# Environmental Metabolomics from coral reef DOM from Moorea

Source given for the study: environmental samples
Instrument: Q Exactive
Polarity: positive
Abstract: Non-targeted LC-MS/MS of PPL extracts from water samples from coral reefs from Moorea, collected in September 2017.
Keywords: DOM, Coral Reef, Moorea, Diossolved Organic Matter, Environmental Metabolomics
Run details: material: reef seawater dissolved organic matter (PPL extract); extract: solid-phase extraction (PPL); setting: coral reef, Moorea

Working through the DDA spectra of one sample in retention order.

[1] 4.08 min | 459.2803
TRACE (≤ 5 %) | 131.0706
MINOR (5–25 %) | 177.1124 [C8H17O4+ (piece *CCOCCOCCOCCO)] / 87.0443 [C4H7O2+]
MAJOR (25–60 %) | 133.0861 [C6H13O3+ (piece *CCOCCOCCO)]
DOMINANT (> 60 %) | 89.0599 [C4H9O2+ (piece *CCOCCO)]
Which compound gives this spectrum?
C20H42O11, seen as [M+H]+; assigned to decaethylene glycol, OCCOCCOCCOCCOCCOCCOCCOCCOCCOCCO. Confidence 0.91.
Chance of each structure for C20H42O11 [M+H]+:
  decaethylene glycol, OCCOCCOCCOCCOCCOCCOCCOCCOCCOCCO 0.91
  none of these 0.09

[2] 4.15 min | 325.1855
TRACE (≤ 5 %) | 161.0809
MINOR (5–25 %) | 89.0598 [C4H9O2+] / 131.0704 [C6H11O3+ (C8H18O5 lost)] / 117.0547 [C5H9O3+] / 133.0860 [C6H13O3+ (C8H16O5 lost)]
MAJOR (25–60 %) | 87.0442 [C4H7O2+]
DOMINANT (> 60 %) | 99.0441 [C5H7O2+]
Annotation?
C14H29O8+; most likely C14H28O8 as [M+H]+. No structure assigned. Confidence 0.98.
Chance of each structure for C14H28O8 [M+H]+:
  COC(=O)CCOCCOCCOCCOCCOCCO 0.14
  none of these 0.86

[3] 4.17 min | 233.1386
TRACE (≤ 5 %) | 215.1283 [C11H19O4+ (H2O lost)] / 101.0598 [C5H9O2+ (C6H12O3 lost)] / 85.0649 [C5H9O+ (C6H12O4 lost)] / 85.0286 / 93.0699 / 81.0337
MINOR (5–25 %) | 183.1017 [C10H15O3+ (CH6O2 lost)] / 197.1173 [C11H17O3+ (2 H2O lost)] / 155.1067 [C9H15O2+ (C2H6O3 lost)] / 115.0391 [C5H7O3+ (C6H14O2 lost)] / 119.0857 [C9H11+ (C2H10O5 lost)] / 201.1123 [C10H17O4+ (CH4O lost)] / 111.0441 [C6H7O2+ (C5H14O3 lost)] / 147.0806 [C10H11O+ (CH10O4 lost)] / 99.0442 [C5H7O2+ (C6H14O3 lost)] / 109.1013 [C8H13+ (C3H8O5 lost)] / 95.0856 [C7H11+ (C4H10O5 lost)] / 113.0598 [C6H9O2+ (C5H12O3 lost)] / 109.0649 [C7H9O+ (C4H12O4 lost)]
MAJOR (25–60 %) | 137.0962 [C9H13O+ (C2H8O4 lost)]
DOMINANT (> 60 %) | 165.0912 [C10H13O2+ (CH8O3 lost)] / 123.0805 [C8H11O+ (C3H10O4 lost)]
What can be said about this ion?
C11H21O5+; most likely C11H20O5 as [M+H]+. No structure assigned. Confidence 0.95.

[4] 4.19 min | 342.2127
TRACE (≤ 5 %) | 161.0811 [C7H13O4+ (C7H19NO4 lost)] / 175.0969 [C8H15O4+ (C6H17NO4 lost)] / 177.1124 [C8H17O4+ (C6H15NO4 lost)] / 205.1068 / 293.1596
MINOR (5–25 %) | 131.0704 [C6H11O3+] / 133.0860 [C6H13O3+] / 117.0547 [C5H9O3+] / 325.1862 [C14H29O8+ (NH3 lost)]
MAJOR (25–60 %) | 87.0442 [C4H7O2+] / 89.0598 [C4H9O2+]
DOMINANT (> 60 %) | 99.0441 [C5H7O2+]
Annotation?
C14H32NO8+; most likely C14H28O8 as [M+NH4]+. No structure assigned. Confidence 0.99.
Chance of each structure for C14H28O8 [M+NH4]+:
  COC(=O)CCOCCOCCOCCOCCOCCO 0.23
  none of these 0.77

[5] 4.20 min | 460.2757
MINOR (5–25 %) | 425.1460 / 89.0598 [C4H9O2+] / 428.2104 / 407.1299 / 365.1235 / 133.0860 [C6H13O3+] / 347.1126 / 379.1398 / 273.1124 / 235.1208 [C13H17NO3+•] / 361.1288 / 397.1498 / 86.0966 / 375.1064 / 301.1075 / 393.1183 / 231.1024 [C14H15O3+] / 411.1258 / 259.0970 / 383.1323
MAJOR (25–60 %) | 117.0548 [C5H9O3+]
DOMINANT (> 60 %) | 99.0441 [C5H7O2+]
Best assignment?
C19H42NO11+; most likely C19H38O11 as [M+NH4]+. No structure assigned. Confidence 0.93.
Chance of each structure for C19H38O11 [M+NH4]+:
  O=C(O)CCOCCOCCOCCOCCOCCOCCOCCOCCO 0.10
  none of these 0.90

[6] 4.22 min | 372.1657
MINOR (5–25 %) | 231.1014 [C14H15O3+ (C3H11NO5 lost)] / 277.1073 [C15H17O5+ (C2H9NO3 lost)] / 319.1540 / 337.1652 / 245.1174 [C15H17O3+ (C2H9NO5 lost)] / 103.0753 [C5H11O2+] / 263.1276 [C15H19O4+ (C2H7NO4 lost)] / 259.0977 [C15H15O4+ (C2H11NO4 lost)] / 337.0912 / 295.1152 / 323.1130 [C16H19O7+ (CH7NO lost)] / 86.0967 / 117.0549 [C5H9O3+]
MAJOR (25–60 %) | 291.1225 [C16H19O5+ (CH7NO3 lost)] / 355.1391 [C17H23O8+ (NH3 lost)] / 319.1176 [C17H19O6+ (2 H2O + NH3 lost)] / 309.1334 [C16H21O6+ (CH5NO2 lost)] / 273.1122 [C16H17O4+ (CH9NO4 lost)] / 266.1028 [C13H16NO5+ (C4H10O3 lost)]
DOMINANT (> 60 %) | 89.0598 [C4H9O2+] / 337.1282 [C17H21O7+ (H2O + NH3 lost)] / 133.0859 [C6H13O3+]
What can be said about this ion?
Composition C17H26NO8+; not identified further. Confidence 1.00.

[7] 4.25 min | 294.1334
MINOR (5–25 %) | 276.1596 / 230.1175 [C14H16NO2+ (CH2O2 + H2O lost)] / 248.1270 / 234.1120 [C13H16NO3+ (C2H4O2 lost)] / 138.0917 [C8H12NO+ (C7H8O4 lost)] / 276.1963 / 262.1442 / 220.0966 [C12H14NO3+ (C3H6O2 lost)] / 202.1221 [C13H16NO+ (C2H4O4 lost)] / 110.0601 [C6H8NO+ (C9H12O4 lost)] / 230.0804 / 188.1060 / 86.0965 [C5H12N+] / 124.0757 [C7H10NO+ (C8H10O4 lost)] / 202.0857 [C12H12NO2+ (C3H8O3 lost)] / 165.0662 / 139.0391 [C7H7O3+ (C8H13NO2 lost)]
MAJOR (25–60 %) | 258.1124 [C15H16NO3+ (2 H2O lost)] / 150.0914 [C9H12NO+ (C6H8O4 lost)] / 262.1068 [C14H16NO4+ (CH4O lost)]
DOMINANT (> 60 %) | 276.1232 [C15H18NO4+ (H2O lost)] / 294.1352 [C15H20NO5+ (precursor)]
Annotation?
Composition C15H20NO5+; not identified further. Confidence 1.00.

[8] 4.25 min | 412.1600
MAJOR (25–60 %) | 155.0703 [C8H11O3+] / 395.1732 / 359.1114 / 394.1472 / 331.1545 / 303.1230 [C17H19O5+ (C2H7NO4 lost)] / 317.1026 [C17H17O6+ (C2H9NO3 lost)] / 412.1570 [C19H26NO9+ (precursor)] / 313.1426 / 380.1315 / 341.1385 / 141.0551 [C7H9O3+] / 95.0493 [C6H7O+] / 285.1118 [C17H17O4+ (C2H9NO5 lost)] / 362.1224 / 349.1655
DOMINANT (> 60 %) | 377.1237 [C19H21O8+ (H2O + NH3 lost)] / 395.1293 / 377.1598 / 359.1500 / 331.1178 [C18H19O6+ (CH7NO3 lost)] / 349.1292 [C18H21O7+ (CH5NO2 lost)]
What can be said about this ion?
Composition C19H26NO9+; not identified further. Confidence 0.94.
